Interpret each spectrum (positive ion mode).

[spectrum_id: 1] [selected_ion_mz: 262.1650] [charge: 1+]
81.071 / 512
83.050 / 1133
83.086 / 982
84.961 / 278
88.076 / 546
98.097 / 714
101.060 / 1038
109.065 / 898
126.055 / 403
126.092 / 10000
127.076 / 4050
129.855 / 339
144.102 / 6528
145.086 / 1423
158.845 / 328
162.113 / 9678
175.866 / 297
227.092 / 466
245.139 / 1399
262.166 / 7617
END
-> Composition C12H24NO5+; not identified further. Confidence 0.94. Observed at 107 s.

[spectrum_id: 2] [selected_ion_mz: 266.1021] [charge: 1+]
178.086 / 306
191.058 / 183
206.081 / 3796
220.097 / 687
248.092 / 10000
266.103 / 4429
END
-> Main product ions: 248.092 C13H14NO4+, 220.097 C12H14NO3+, 206.081 C11H12NO3+. C13H16NO5+; most likely C13H15NO5 as [M+H]+. No structure assigned. Confidence 0.98. Observed at 163 s.

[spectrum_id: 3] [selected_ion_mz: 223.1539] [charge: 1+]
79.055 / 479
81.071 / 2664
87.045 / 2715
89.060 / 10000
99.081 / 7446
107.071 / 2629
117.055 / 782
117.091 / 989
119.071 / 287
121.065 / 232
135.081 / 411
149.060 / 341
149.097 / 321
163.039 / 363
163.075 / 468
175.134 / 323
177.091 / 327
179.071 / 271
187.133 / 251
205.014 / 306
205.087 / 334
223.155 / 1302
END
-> C10H23O5+; most likely C10H22O5 as [M+H]+. No structure assigned. Confidence 0.98. Observed at 162 s.
Structure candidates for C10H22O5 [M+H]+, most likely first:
- 2-ethyl-2-[2-(2-hydroxyethoxy)ethoxymethyl]propane-1,3-diol, CCC(CO)(CO)COCCOCCO, p=45%
- not listed, p=55%

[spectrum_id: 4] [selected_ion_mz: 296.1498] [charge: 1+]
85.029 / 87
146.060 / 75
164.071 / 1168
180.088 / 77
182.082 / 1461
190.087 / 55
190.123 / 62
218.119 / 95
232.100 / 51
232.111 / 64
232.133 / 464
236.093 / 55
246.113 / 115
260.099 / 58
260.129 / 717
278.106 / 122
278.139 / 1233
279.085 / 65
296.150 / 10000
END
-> Peaks explained: 278.139 C15H20NO4+, 260.129 C15H18NO3+, 182.082 C9H12NO3+, 164.071 C9H10NO2+. C15H22NO5+; most likely C15H21NO5 as [M+H]+. No structure assigned. Confidence 0.96. Observed at 161 s.
Structure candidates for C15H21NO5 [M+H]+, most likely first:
- O=C(O)CCCCCNC(Cc1ccc(O)cc1)C(=O)O, p=33%
- Arcopiniol C, COc1c(C)c(OCC(O)C(C)(C)O)cc2c1CNC2=O, p=6%
- O=C(CCCCCO)NC(Cc1ccc(O)cc1)C(=O)O (in silico), p=4%
- not listed, p=57%

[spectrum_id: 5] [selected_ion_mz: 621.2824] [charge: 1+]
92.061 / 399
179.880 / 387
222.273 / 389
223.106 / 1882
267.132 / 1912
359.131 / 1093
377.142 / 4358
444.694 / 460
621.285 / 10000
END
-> Not annotated. Observed at 137 s.

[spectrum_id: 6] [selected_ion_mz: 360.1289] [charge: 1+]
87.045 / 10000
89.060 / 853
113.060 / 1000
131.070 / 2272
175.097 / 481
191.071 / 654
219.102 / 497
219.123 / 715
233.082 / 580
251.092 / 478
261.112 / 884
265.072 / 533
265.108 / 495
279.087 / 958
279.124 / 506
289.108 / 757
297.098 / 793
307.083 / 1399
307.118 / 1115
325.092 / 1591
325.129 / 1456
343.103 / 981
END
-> Main product ions: 343.103 C15H19O9+, 325.092 C15H17O8+, 307.083 C15H15O7+, 131.070 C6H11O3+, 113.060 C6H9O2+, 87.045 C4H7O2+. C15H22NO9+; most likely C15H18O9 as [M+NH4]+. No structure assigned. Confidence 0.96. Observed at 160 s.

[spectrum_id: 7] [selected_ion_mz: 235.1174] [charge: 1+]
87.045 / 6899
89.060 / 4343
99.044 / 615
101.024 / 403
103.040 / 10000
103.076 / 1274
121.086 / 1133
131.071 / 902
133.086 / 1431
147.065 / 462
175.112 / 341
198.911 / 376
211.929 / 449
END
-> Main product ions: 103.040 C4H7O3+, 87.045 C4H7O2+. C10H19O6+; most likely C10H18O6 as [M+H]+. No structure assigned. Confidence 0.71. Observed at 124 s.
Structure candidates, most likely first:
- O=C1COCCOCCOCCOCCO1 as [M+H]+ (in silico), p=12%
- O=C(CO)OCCOCCOCCOCCO as [M+H-H2O]+, p=5%
- not listed, p=83%

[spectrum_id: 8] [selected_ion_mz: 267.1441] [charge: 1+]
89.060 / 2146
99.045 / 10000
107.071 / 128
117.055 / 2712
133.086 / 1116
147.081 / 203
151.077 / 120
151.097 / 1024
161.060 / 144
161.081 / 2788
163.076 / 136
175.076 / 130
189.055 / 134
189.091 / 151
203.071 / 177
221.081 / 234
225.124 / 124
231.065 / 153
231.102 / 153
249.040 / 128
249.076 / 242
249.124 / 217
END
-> Fragment formulas: 161.081 C7H13O4+, 151.097 C6H15O4+, 133.086 C6H13O3+, 117.055 C5H9O3+, 99.045 C5H7O2+, 89.060 C4H9O2+. C11H23O7+; most likely C11H22O7 as [M+H]+. No structure assigned. Confidence 0.98. Observed at 155 s.

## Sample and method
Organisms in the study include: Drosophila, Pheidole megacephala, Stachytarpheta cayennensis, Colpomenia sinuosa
MS platform: Q Exactive
Preparation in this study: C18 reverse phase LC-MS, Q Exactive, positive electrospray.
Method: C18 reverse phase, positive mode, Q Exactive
Material: seawater dissolved organic matter
Extract: methanol (100%)
Latitude and longitude as deposited: 21.59 N, 157.96 W
Study: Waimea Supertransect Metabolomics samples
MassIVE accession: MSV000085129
